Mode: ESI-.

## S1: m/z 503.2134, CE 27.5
(59.0138, 85.7) C2H3O2-
(61.9882, 7.2)
(69.0344, 3.7) C4H5O-
(71.0138, 30.3) C3H3O2-
(72.9930, 4.6) C2HO3-
(73.0295, 22.0) C3H5O2-
(83.0138, 6.3) C4H3O2-
(85.0295, 9.8) C4H5O2-
(87.0087, 4.1) C3H3O3-
(89.0244, 13.6) C3H5O3-
(97.0292, 3.8) C5H5O2-
(99.0088, 5.1) C4H3O3-
(99.0453, 6.0) C5H7O2-
(101.0245, 18.8) C4H5O3-
(105.0194, 3.4)
(111.0452, 3.6) C6H7O2-
(113.0244, 8.7) C5H5O3-
(119.0350, 4.3) C4H7O4-
(123.0456, 5.9) C7H7O2-
(148.0528, 4.0)
(149.0607, 13.5) C9H9O2-
(151.0762, 7.7) C9H11O2-
(161.0455, 4.4) C6H9O5-
(163.0765, 21.9) C10H11O2-
(187.0768, 8.2) C12H11O2-
(189.0556, 6.7) C11H9O3-
(205.0873, 7.1) C12H13O3-
(207.0662, 4.7) C11H11O4-
(223.0978, 5.6) C12H15O4-
(281.1393, 5.5) C15H21O5-
(298.1419, 13.9)
(299.1497, 57.5)
(300.1529, 4.6)
(443.1920, 22.3) C21H31O10-
(461.2030, 37.2) C21H33O11-
(503.2131, 100.0) C23H35O12- precursor
ID: Ion formula C23H35O12-; adduct and structure open. Confidence 0.99.

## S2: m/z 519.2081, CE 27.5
(59.0138, 100.0) C2H3O2-
(61.9884, 9.0)
(69.0345, 4.8) C4H5O-
(71.0138, 46.1) C3H3O2-
(72.9930, 5.6) C2HO3-
(73.0295, 20.7) C3H5O2-
(75.0088, 4.0) C2H3O3-
(83.0139, 5.5) C4H3O2-
(85.0295, 28.8) C4H5O2-
(87.0087, 5.2) C3H3O3-
(89.0245, 24.3) C3H5O3-
(95.0139, 10.2) C5H3O2-
(97.0294, 4.4) C5H5O2-
(101.0244, 41.4) C4H5O3-
(108.0218, 4.4)
(113.0245, 61.3) C5H5O3-
(119.0350, 10.2) C4H7O4-
(121.0297, 15.6) C7H5O2-
(123.0452, 11.8) C7H7O2-
(131.0352, 6.0) C5H7O4-
(135.0454, 14.5) C8H7O2-
(135.0815, 4.2) C9H11O-
(139.0401, 6.5) C7H7O3-
(143.0347, 6.4) C6H7O4-
(149.0458, 10.5) C5H9O5-
(149.0597, 7.2)
(161.0457, 18.3) C6H9O5-
(163.0760, 7.4) C10H11O2-
(179.0560, 5.4) C6H11O6-
(193.0867, 7.5) C11H13O3-
(203.0716, 11.5) C12H11O3-
(221.0824, 38.6) C12H13O4-
(239.0927, 4.2) C12H15O5-
(297.1339, 20.3)
(459.1825, 5.4)
(519.2081, 4.8) C23H35O13- precursor
ID: Ion formula C23H35O13-; adduct and structure open. Confidence 0.92.

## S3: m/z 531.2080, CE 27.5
(55.0186, 2.2)
(58.0059, 3.0)
(59.0138, 66.3) C2H3O2-
(61.9883, 32.9)
(71.0139, 31.5) C3H3O2-
(72.9931, 3.5)
(73.0294, 6.3) C3H5O2-
(85.0295, 8.4) C4H5O2-
(87.0090, 3.4)
(89.0244, 35.9) C3H5O3-
(95.0137, 4.0) C5H3O2-
(99.0449, 4.3) C5H7O2-
(101.0244, 21.9) C4H5O3-
(111.0451, 2.4)
(113.0245, 13.7) C5H5O3-
(119.0350, 100.0) C4H7O4-
(131.0350, 2.0)
(143.0352, 2.4)
(161.0457, 3.3)
(161.1336, 13.1) C12H17-
(179.0561, 11.3) C6H11O6-
(187.1126, 4.7) C13H15O-
(205.1233, 37.8) C13H17O2-
(206.1263, 2.4)
(249.1133, 38.2) C14H17O4-
(250.1171, 2.1)
(351.1444, 12.6)
(385.1868, 3.3)
(429.1766, 26.9) C20H29O10-
(430.1792, 2.7)
(531.2074, 50.8) C24H35O13- precursor
ID: Ion formula C24H35O13-; adduct and structure open. Confidence 0.99.

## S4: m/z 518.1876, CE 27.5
(59.0138, 32.3) C2H3O2-
(61.9883, 100.0)
(71.0138, 8.3) C3H3O2-
(72.9930, 2.4)
(73.0294, 11.0) C3H5O2-
(83.0138, 2.8)
(89.0242, 2.3)
(101.0244, 11.8) C4H5O3-
(102.9860, 2.9)
(113.0243, 4.7) C5H5O3-
(147.0457, 2.0)
(149.0455, 2.2)
(161.0453, 3.7)
ID: Tentative composition C22H32NO13-. Confidence 0.83.

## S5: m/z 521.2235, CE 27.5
(58.0057, 2.0)
(59.0138, 100.0) C2H3O2-
(69.0347, 2.8)
(71.0138, 49.7) C3H3O2-
(72.9931, 4.9) C2HO3-
(73.0295, 5.6) C3H5O2-
(75.0088, 8.1) C2H3O3-
(83.0140, 2.8)
(85.0296, 10.9) C4H5O2-
(87.0087, 5.3) C3H3O3-
(89.0244, 52.7) C3H5O3-
(95.0140, 3.7)
(99.0088, 2.1)
(101.0244, 25.9) C4H5O3-
(113.0246, 18.6) C5H5O3-
(119.0350, 24.0) C4H7O4-
(131.0354, 2.7)
(135.0300, 21.0) C4H7O5-
(143.0351, 4.0) C6H7O4-
(149.0457, 2.5)
(161.0457, 4.7) C6H9O5-
(179.0561, 13.8) C6H11O6-
(179.1077, 10.7) C11H15O2-
(193.0869, 2.9)
(205.0867, 5.5) C12H13O3-
(223.0974, 10.6) C12H15O4-
(285.0403, 4.3) C15H9O6-
(314.0429, 3.3)
(359.0887, 5.0)
(359.1461, 2.0)
(403.1614, 4.2) C18H27O10-
(403.2358, 4.4) C20H35O8-
(461.2026, 91.1) C21H33O11-
(462.2051, 8.6)
(477.1032, 5.4)
(479.2475, 2.8)
ID: Ion formula C23H37O13-; adduct and structure open. Confidence 1.00.

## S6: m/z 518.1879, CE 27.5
(59.0138, 31.4) C2H3O2-
(61.9883, 100.0)
(71.0138, 10.3) C3H3O2-
(72.9931, 2.0)
(73.0294, 11.1) C3H5O2-
(83.0138, 2.2)
(85.0295, 2.8)
(89.0246, 3.1)
(101.0244, 9.8) C4H5O3-
(113.0246, 4.3) C5H5O3-
(119.0350, 2.0)
(161.0459, 2.8)
(401.2178, 2.3)
ID: Tentative composition C22H32NO13-. Confidence 0.83.

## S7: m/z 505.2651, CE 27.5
(55.0187, 5.4) C3H3O-
(57.0345, 6.2) C3H5O-
(58.0058, 3.6)
(59.0138, 100.0) C2H3O2-
(61.9883, 7.3)
(71.0138, 89.5) C3H3O2-
(72.9931, 6.7) C2HO3-
(73.0295, 23.6) C3H5O2-
(83.0138, 11.8) C4H3O2-
(85.0295, 32.8) C4H5O2-
(87.0088, 7.0) C3H3O3-
(89.0244, 61.6) C3H5O3-
(95.0136, 4.5) C5H3O2-
(97.0294, 4.0) C5H5O2-
(99.0088, 8.6) C4H3O3-
(101.0244, 68.7) C4H5O3-
(111.0089, 6.8) C5H3O3-
(113.0245, 30.8) C5H5O3-
(119.0351, 10.9) C4H7O4-
(125.0244, 6.9) C6H5O3-
(131.0351, 28.7) C5H7O4-
(143.0351, 5.2) C6H7O4-
(149.0455, 19.4) C5H9O5-
(161.0455, 21.8) C6H9O5-
(179.0564, 5.5) C6H11O6-
(191.0560, 3.9)
(233.0666, 6.6) C9H13O7-
(271.0243, 6.7)
(300.0275, 11.4)
(301.0351, 5.1)
(325.1440, 3.9)
(373.2229, 49.1) C19H33O7-
(374.2280, 3.4)
(387.2400, 3.9)
(445.2071, 13.6)
(505.2661, 72.5) C24H41O11- precursor
ID: Ion formula C24H41O11-; adduct and structure open. Confidence 1.00.

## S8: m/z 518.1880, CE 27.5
(59.0138, 33.1) C2H3O2-
(61.9883, 100.0)
(71.0138, 8.8) C3H3O2-
(73.0295, 15.6) C3H5O2-
(83.0138, 5.3) C4H3O2-
(89.0244, 3.3)
(101.0245, 14.2) C4H5O3-
(113.0242, 4.8) C5H5O3-
(149.0459, 2.4)
(161.0460, 3.8)
(401.2177, 3.6)
ID: Tentative composition C22H32NO13-. Confidence 0.83.

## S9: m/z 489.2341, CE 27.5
(59.0138, 100.0) C2H3O2-
(61.9881, 2.7)
(71.0138, 21.6) C3H3O2-
(71.0501, 2.2)
(81.0345, 5.9) C5H5O-
(85.0293, 2.7)
(89.0244, 36.9) C3H5O3-
(98.0374, 7.7)
(99.0453, 8.1) C5H7O2-
(101.0244, 12.4) C4H5O3-
(113.0245, 10.2) C5H5O3-
(119.0351, 15.2) C4H7O4-
(143.0347, 3.7)
(161.0455, 6.5) C6H9O5-
(179.0561, 11.7) C6H11O6-
ID: Ion formula C23H37O11-; adduct and structure open. Confidence 0.92.

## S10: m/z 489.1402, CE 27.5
(59.0138, 18.4) C2H3O2-
(61.9884, 2.7)
(71.0139, 5.4) C3H3O2-
(101.0244, 2.1)
(108.0218, 3.0)
(109.0296, 35.6) C6H5O2-
(115.0038, 3.6)
(117.0710, 6.4) C9H9-
(121.0294, 3.8)
(122.0375, 10.8) C7H6O2-•
(135.0452, 5.1) C8H7O2-
(146.0381, 2.3)
(147.0451, 2.7)
(211.0764, 26.2) C14H11O2-
(221.0972, 2.9)
(223.0766, 2.7)
(237.0924, 9.9) C16H13O2-
(238.0977, 2.4)
(239.1078, 100.0) C16H15O2-
(240.1113, 7.6)
(241.0506, 2.3)
(265.0871, 5.6) C17H13O3-
(283.0975, 11.3) C17H15O4-
(327.0872, 19.1) C18H15O6-
(328.0916, 2.0)
(489.1406, 65.1) C24H25O11- precursor
ID: Likely formula C24H26O11 ([M-H]-, ion C24H25O11-). Confidence 0.99.

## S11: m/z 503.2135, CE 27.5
(59.0138, 100.0) C2H3O2-
(61.9883, 10.3)
(71.0138, 44.0) C3H3O2-
(73.0295, 67.2) C3H5O2-
(83.0139, 16.3) C4H3O2-
(85.0295, 7.3) C4H5O2-
(87.0089, 4.4) C3H3O3-
(89.0245, 22.7) C3H5O3-
(101.0244, 49.3) C4H5O3-
(108.0216, 6.7)
(113.0245, 15.2) C5H5O3-
(131.0347, 7.5) C5H7O4-
(134.0376, 10.8) C8H6O2-•
(137.0610, 11.2) C8H9O2-
(143.0353, 3.8)
(147.0453, 13.5) C9H7O2-
(149.0455, 11.5) C5H9O5-
(149.0602, 4.3)
(159.0449, 4.3) C10H7O2-
(161.0458, 13.6) C6H9O5-
(173.0601, 4.6)
(175.0764, 48.6) C11H11O2-
(191.0558, 4.1) C7H11O6-
(191.0714, 6.1) C11H11O3-
(192.0797, 13.4) C11H12O3-•
(193.0502, 7.8) C10H9O4-
(193.0870, 88.6) C11H13O3-
(210.0685, 20.4) C14H10O2-•
(225.0919, 20.0) C15H13O2-
(238.0999, 7.1)
(241.1077, 6.3)
(253.1234, 6.9) C17H17O2-
(269.1395, 7.7) C14H21O5-
(281.1385, 4.1)
(445.1707, 9.7)
(503.2133, 58.1) C23H35O12- precursor
ID: Tentative composition C23H35O12-. Confidence 0.84.

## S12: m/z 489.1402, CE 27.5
(59.0138, 79.0) C2H3O2-
(61.9882, 10.6)
(69.0345, 3.8)
(71.0138, 31.0) C3H3O2-
(72.9931, 16.6) C2HO3-
(73.0293, 8.6) C3H5O2-
(85.0296, 8.3) C4H5O2-
(87.0087, 5.5) C3H3O3-
(89.0244, 20.9) C3H5O3-
(93.0346, 37.5) C6H5O-
(99.0086, 4.4) C4H3O3-
(101.0243, 16.0) C4H5O3-
(113.0246, 9.2) C5H5O3-
(115.0036, 14.5) C4H3O4-
(119.0502, 72.5) C8H7O-
(132.0584, 12.8) C9H8O-•
(133.0659, 9.1) C9H9O-
(145.0660, 7.9) C10H9O-
(161.0450, 8.2)
(163.0400, 47.2) C9H7O3-
(165.0556, 7.0) C9H9O3-
(177.0558, 3.8)
(179.0558, 4.4) C6H11O6-
(210.0684, 6.5)
(211.0764, 100.0) C14H11O2-
(212.0794, 6.6)
(221.0973, 4.1) C16H13O-
(237.0920, 5.6) C16H13O2-
(239.1076, 81.4) C16H15O2-
(240.1116, 5.9)
(267.1600, 6.5)
(271.0974, 16.2) C16H15O4-
(283.0974, 14.4) C17H15O4-
(327.0862, 5.5)
(429.2137, 15.4)
(489.1395, 96.7) C24H25O11- precursor
ID: Ion formula C24H25O11-; adduct and structure open. Confidence 0.99.

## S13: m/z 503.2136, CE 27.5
(59.0138, 100.0) C2H3O2-
(61.9883, 4.5)
(71.0138, 29.3) C3H3O2-
(72.9930, 3.2)
(73.0295, 5.3) C3H5O2-
(83.0139, 2.8)
(85.0295, 6.5) C4H5O2-
(87.0088, 5.4) C3H3O3-
(89.0245, 27.3) C3H5O3-
(95.0139, 2.3)
(99.0087, 2.6)
(99.0452, 4.3) C5H7O2-
(101.0245, 12.8) C4H5O3-
(111.0090, 4.5) C5H3O3-
(113.0246, 10.6) C5H5O3-
(119.0350, 8.4) C4H7O4-
(135.0299, 2.0)
(143.0347, 2.2)
(147.0454, 13.4) C9H7O2-
(149.0457, 2.3)
(161.0455, 4.1) C6H9O5-
(165.0192, 4.1) C8H5O4-
(179.0553, 5.5)
(183.0302, 2.3)
(211.0250, 2.4)
(211.0764, 8.1) C14H11O2-
(238.0997, 8.5)
(253.1229, 6.7)
(281.1397, 15.8) C15H21O5-
(293.1398, 3.0)
(323.0911, 2.2)
(359.0757, 5.5)
(385.2225, 8.4)
(417.0826, 4.5)
ID: Ion formula C23H35O12-; adduct and structure open. Confidence 1.00.

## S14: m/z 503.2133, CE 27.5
(59.0138, 100.0) C2H3O2-
(61.9883, 5.4)
(71.0138, 9.4) C3H3O2-
(73.0295, 4.0) C3H5O2-
(85.0294, 3.0)
(87.0090, 2.5)
(89.0243, 4.2) C3H5O3-
(90.9860, 6.0)
(101.0246, 4.4) C4H5O3-
(111.0090, 2.1)
(113.0246, 3.9)
(147.0452, 6.7) C9H7O2-
(210.0689, 4.1)
(225.0933, 3.0)
(238.1004, 2.6)
(356.0558, 3.1)
(385.1860, 2.3)
(385.2281, 3.3)
ID: Ion formula C23H35O12-; adduct and structure open. Confidence 1.00.

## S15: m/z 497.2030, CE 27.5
(59.0138, 100.0) C2H3O2-
(61.9882, 10.7)
(71.0138, 19.2) C3H3O2-
(72.9928, 2.2)
(73.0294, 12.8) C3H5O2-
(83.0139, 4.5) C4H3O2-
(85.0294, 7.1) C4H5O2-
(89.0244, 6.4) C3H5O3-
(101.0244, 14.9) C4H5O3-
(113.0244, 6.5) C5H5O3-
(119.0348, 2.7)
(125.0246, 2.7)
(131.0352, 2.1)
(147.0451, 3.0)
(149.0458, 2.1)
(161.0451, 3.2)
(231.1386, 24.7)
(293.0451, 3.5)
(305.1967, 5.9)
(321.0402, 7.2)
(322.0463, 2.1)
(350.0414, 5.7)
(351.0508, 14.4)
(437.2379, 10.9)
(453.2110, 5.7)
ID: Ion formula C24H33O11-; adduct and structure open. Likely class: Prenol lipids. Confidence 1.00.

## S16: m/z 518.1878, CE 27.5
(59.0138, 23.3) C2H3O2-
(61.9883, 100.0)
(71.0139, 4.5) C3H3O2-
(73.0295, 4.4) C3H5O2-
(101.0245, 5.4) C4H5O3-
ID: Tentative composition C22H32NO13-. Confidence 0.83.

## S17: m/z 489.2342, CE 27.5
(57.0343, 3.1)
(59.0138, 100.0) C2H3O2-
(61.9882, 2.8)
(71.0138, 46.8) C3H3O2-
(73.0294, 11.6) C3H5O2-
(81.0347, 6.9) C5H5O-
(83.0138, 5.5) C4H3O2-
(85.0294, 16.7) C4H5O2-
(89.0248, 6.6) C3H5O3-
(94.0423, 2.0)
(95.0138, 3.9)
(98.0373, 9.6)
(99.0088, 5.3) C4H3O3-
(99.0452, 12.9) C5H7O2-
(101.0244, 26.7) C4H5O3-
(113.0245, 22.2) C5H5O3-
(137.0972, 2.1)
(139.1126, 2.5)
(143.0350, 4.2) C6H7O4-
(149.0972, 14.6) C10H13O-
(159.0300, 7.3) C6H7O5-
(161.0456, 77.5) C6H9O5-
(167.1078, 34.9) C10H15O2-
(168.1109, 2.3)
(231.1390, 2.5)
(261.0987, 6.1) C11H17O7-
(267.1597, 3.1)
(429.2105, 6.7)
(489.2348, 2.0) C23H37O11- precursor
ID: Likely formula C23H38O11 ([M-H]-, ion C23H37O11-). Confidence 0.92.

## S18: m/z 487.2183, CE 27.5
(59.0138, 100.0) C2H3O2-
(71.0138, 7.4) C3H3O2-
(73.0295, 4.2) C3H5O2-
(85.0297, 2.4)
(89.0246, 2.5)
(101.0243, 5.4) C4H5O3-
(113.0247, 5.7) C5H5O3-
(138.0686, 4.9)
(151.0768, 2.5)
(152.0845, 9.6)
(153.0921, 24.5) C9H13O2-
(161.0458, 2.0)
(195.0482, 3.7)
(205.1235, 9.9) C13H17O2-
(223.1335, 4.4)
(367.1760, 22.8) C19H27O7-
(368.1809, 2.4)
(385.1863, 3.8)
(427.1976, 8.5) C21H31O9-
ID: Ion formula C23H35O11-; adduct and structure open. Confidence 0.98.

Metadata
Study organism: Euonymus alatus
MS platform: Q Exactive
Data set: Reference metabolome of Euonymus alatus, several tissues, redundant spectra removed
